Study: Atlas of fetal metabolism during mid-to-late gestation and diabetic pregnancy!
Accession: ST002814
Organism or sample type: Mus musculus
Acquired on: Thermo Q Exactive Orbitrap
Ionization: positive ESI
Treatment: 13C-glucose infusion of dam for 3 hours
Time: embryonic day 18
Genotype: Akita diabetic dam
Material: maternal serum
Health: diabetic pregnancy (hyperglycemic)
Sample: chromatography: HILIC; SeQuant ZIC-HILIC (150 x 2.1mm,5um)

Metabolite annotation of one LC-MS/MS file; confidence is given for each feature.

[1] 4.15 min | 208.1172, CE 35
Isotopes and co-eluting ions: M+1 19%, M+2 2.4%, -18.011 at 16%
58.066  15.7, 85.029  59.8 [C4H5O2+ loss of C4H13NO3], 88.076  62.0 [C4H10NO+ loss of C4H8O4], 97.029  17.4 [C5H5O2+ loss of C3H13NO3], 121.084  13.9, 127.039  22.1 [C6H7O3+ loss of C2H11NO2], 145.049  12.5 [C6H9O4+ loss of C2H9NO], 172.096  71.3 [C8H14NO3+ loss of 2 H2O], 190.107  100.0 [C8H16NO4+ loss of H2O], 208.117  18.8 [precursor]
Assignment: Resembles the [M+H]+ spectrum of Kanosamine (NC(C(O)C=O)C(O)C(O)CO, m/z 180.0866); the precursor differs by +C2H4. Formula C8H17NO5, [M+H]+. The scaffold is a hypothesis.

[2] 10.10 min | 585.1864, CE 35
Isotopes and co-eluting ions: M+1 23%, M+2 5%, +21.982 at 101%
114.055  2.1, 132.065  21.3 [C5H10NO3+], 160.060  100.0 [C6H10NO4+], 247.092  5.1 [C9H15N2O6+], 293.097  9.6 [C10H17N2O8+], 389.914  2.1
Assignment: Composition C20H33N4O16+; not identified further.
Ranked candidates for C10H16N2O8 [2M+H]+: EDTA, O=C(O)CN(CCN(CC(=O)O)CC(=O)O)CC(=O)O (0.30); none of these (0.70)
